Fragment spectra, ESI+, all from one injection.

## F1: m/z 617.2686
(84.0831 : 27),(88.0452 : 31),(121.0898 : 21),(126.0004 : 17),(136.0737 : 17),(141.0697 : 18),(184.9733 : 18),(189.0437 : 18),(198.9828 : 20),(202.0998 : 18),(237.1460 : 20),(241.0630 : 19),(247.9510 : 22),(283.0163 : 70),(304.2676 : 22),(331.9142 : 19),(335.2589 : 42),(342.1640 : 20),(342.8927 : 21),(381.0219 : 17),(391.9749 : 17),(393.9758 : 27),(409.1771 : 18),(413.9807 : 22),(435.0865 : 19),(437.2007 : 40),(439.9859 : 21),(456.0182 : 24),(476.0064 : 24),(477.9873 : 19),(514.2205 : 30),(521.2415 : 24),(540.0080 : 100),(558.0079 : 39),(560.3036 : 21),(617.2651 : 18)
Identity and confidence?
No confident match or formula. Observed at 7.8 min.

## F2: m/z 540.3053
(79.0536 : 5) (C6H7+),(86.0975 : 8) (C5H12N+),(93.0687 : 6) (C7H9+),(95.0870 : 7),(97.1032 : 4),(104.1071 : 9) (C5H14NO+),(107.0842 : 6),(109.1001 : 8) (C8H13+),(121.0997 : 6),(133.1003 : 9) (C10H13+),(135.1169 : 4) (C10H15+),(136.0749 : 4) (C8H10NO+),(146.9817 : 100) (C2H5NaO4P+),(147.9852 : 11),(161.1307 : 7),(164.9923 : 5) (C2H7NaO5P+),(178.2029 : 4),(240.0971 : 6),(335.2574 : 88),(336.2608 : 23),(337.2698 : 7) (C19H38NaO3+),(357.2370 : 19),(359.2657 : 4),(481.2305 : 91) (C23H39NaO7P+ (C3H9N lost)),(482.2384 : 26) (C23H40NaO7P+•),(483.2380 : 6),(540.3026 : 28) (C26H48NNaO7P+ precursor)
What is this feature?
Likely formula C26H48NO7P ([M+Na]+, ion C26H48NNaO7P+). Observed at 7.9 min.

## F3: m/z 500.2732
(84.0841 : 8),(93.0712 : 7),(95.0868 : 8),(97.1032 : 6),(102.0594 : 11),(120.9659 : 6),(133.0970 : 6),(135.0748 : 10),(139.1140 : 6),(140.0702 : 7) (C7H10NO2+),(146.1088 : 8),(168.1225 : 7),(176.9925 : 11) (C3H7NaO5P+),(193.9607 : 6),(195.0030 : 22) (C3H9NaO6P+),(254.1558 : 6),(286.2236 : 6),(336.2646 : 7),(337.2060 : 6),(337.2735 : 35),(338.2742 : 9),(339.2810 : 8),(359.2516 : 7),(370.7105 : 6),(377.2662 : 12) (C21H38NaO4+ (C2H6NO3P lost)),(378.2769 : 6) (C19H41NO4P+ (C4H3NaO3 lost)),(400.7546 : 7),(416.2542 : 6),(439.2216 : 24) (C21H37NaO6P+ (C2H7NO lost)),(439.2981 : 7),(440.2299 : 6),(440.4699 : 6),(457.2319 : 100) (C21H39NaO7P+ (C2H5N lost)),(458.2321 : 20),(459.2415 : 6),(500.2779 : 13) (C23H44NNaO7P+ precursor)
Which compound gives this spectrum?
The ion is C23H44NNaO7P+. Observed at 8.3 min.

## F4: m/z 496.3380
(86.0960 : 5) (C5H12N+),(95.0898 : 5),(98.0953 : 5) (C6H12N+),(98.9875 : 5),(104.1116 : 5),(108.0507 : 5),(109.0970 : 4),(119.0484 : 4) (C8H7O+),(125.0004 : 10) (C2H6O4P+),(184.0737 : 100) (C5H15NO4P+),(185.0771 : 18),(214.0300 : 5),(358.2113 : 5)
What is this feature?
The ion is C24H51NO7P+. Observed at 8.5 min.

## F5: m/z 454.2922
(81.0694 : 9) (C6H9+),(86.1063 : 10),(95.0859 : 6) (C7H11+),(98.9834 : 15) (H4O4P+),(110.0628 : 8),(117.0866 : 5),(119.0506 : 8),(129.1062 : 5),(136.9928 : 6),(138.0561 : 6) (C7H8NO2+),(139.9973 : 6),(141.1383 : 5),(149.1287 : 5),(155.0189 : 10),(156.9468 : 5),(159.0045 : 7) (C2H8O6P+),(166.0177 : 5),(178.9948 : 6),(188.1128 : 8),(190.0513 : 11),(198.0529 : 7) (C5H13NO5P+),(239.2372 : 10) (C16H31O+),(257.2484 : 9) (C16H33O2+ (C5H12NO5P lost)),(282.2768 : 32) (C18H36NO+ (C3H9O6P lost)),(285.9077 : 5),(287.8880 : 5),(297.0141 : 5),(313.2721 : 100) (C19H37O3+ (C2H8NO4P lost)),(314.2780 : 25),(315.2662 : 6),(315.2910 : 5) (C19H39O3+ (C2H6NO4P lost)),(316.1813 : 5),(320.9189 : 7),(324.9744 : 7),(347.0921 : 6),(413.0991 : 8)
Annotation?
Lipid: LPE 16:0 (C21H44NO7P, [M+H]+). Observed at 8.6 min.

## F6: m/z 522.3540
(86.0965 : 10) (C5H12N+),(104.1075 : 30) (C5H14NO+),(124.9989 : 16) (C2H6O4P+),(184.0728 : 100) (C5H15NO4P+),(185.0758 : 16),(258.1087 : 7) (C8H21NO6P+),(339.2829 : 5),(340.2856 : 4) (C20H38NO3+ (C6H15O4P lost)),(504.3459 : 6) (C26H51NO6P+ (H2O lost)),(522.3560 : 20) (C26H53NO7P+ precursor)
What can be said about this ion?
lysophosphatidylcholine; LPC 18:1; C26H52NO7P; [M+H]+. Observed at 8.8 min.

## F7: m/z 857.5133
(79.0536 : 5) (C6H7+),(123.1178 : 5) (C9H15+),(176.1517 : 4),(214.9968 : 4),(263.2327 : 5) (C16H32NaO+),(265.0085 : 5),(283.0189 : 100),(284.0228 : 11),(415.2235 : 5),(575.4991 : 14),(576.5013 : 5),(597.4867 : 13),(598.4967 : 4),(857.5145 : 21) (C43H79NaO13P+ precursor)
What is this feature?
Likely formula C43H79O13P ([M+Na]+, ion C43H79NaO13P+). Likely class: Glycerophospholipids. Observed at 11.7 min.

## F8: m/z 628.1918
(167.0581 : 7),(207.0336 : 12),(223.0638 : 39) (C14H9NO2+•),(224.0631 : 18),(225.0438 : 23),(226.0466 : 10),(227.0179 : 5) (C9H7O7+),(227.0427 : 6),(265.0174 : 5) (C8H9O10+),(266.9982 : 30) (C7H7O11+),(268.0004 : 12),(268.9783 : 5) (C6H5O12+),(281.0520 : 21),(282.0525 : 7),(285.0100 : 28) (C7H9O12+),(286.0078 : 8),(287.0067 : 10),(298.0745 : 7) (C9H16NO10+),(299.0619 : 49) (C9H15O11+),(300.0613 : 14) (C16H12O6+•),(303.0200 : 7) (C7H11O13+),(341.0132 : 17) (C13H9O11+),(342.0175 : 8),(343.0173 : 6),(355.0684 : 100),(356.0704 : 23),(357.0716 : 21),(359.0291 : 25) (C16H9NO9+•),(360.0262 : 9),(361.0268 : 6),(371.1031 : 23),(372.0997 : 13),(373.0956 : 6) (C12H21O13+),(429.0814 : 13),(430.0773 : 6),(445.1116 : 10) (C22H21O10+ (C5H13NO6 lost))
Annotation?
Precursor ion composition C27H34NO16+; no structure assigned. Observed at 11.9 min.

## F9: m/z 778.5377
(184.0736 : 100) (C5H15NO4P+),(184.1230 : 6),(185.0775 : 11),(185.1193 : 5),(186.0713 : 4),(227.0323 : 5),(355.0700 : 4) (C19H16O5P+),(355.1018 : 5),(595.4646 : 6),(778.5427 : 11) (C44H77NO8P+ precursor)
Which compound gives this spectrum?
PC 36:6, C44H76NO8P, [M+H]+; phosphatidylcholine by its class-specific fragments. Observed at 12.2 min.

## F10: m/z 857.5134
(95.0851 : 4) (C7H11+),(161.1400 : 4),(265.0045 : 6),(283.0191 : 100),(284.0220 : 5),(285.0259 : 4),(481.0967 : 4),(575.5032 : 17),(576.5044 : 6),(597.4890 : 12),(598.4802 : 5),(857.5132 : 21) (C43H79NaO13P+ precursor)
Best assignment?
Likely formula C43H79O13P ([M+Na]+, ion C43H79NaO13P+). Likely class: Glycerophospholipids. Observed at 12.2 min.

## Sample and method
Organism: Solanum tuberosum
Acquired on: maXis Impact
Strain: Atlantic
Treatment: Baked
Method: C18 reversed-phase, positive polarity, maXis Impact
Flesh color: White
Material: potato tuber
Study: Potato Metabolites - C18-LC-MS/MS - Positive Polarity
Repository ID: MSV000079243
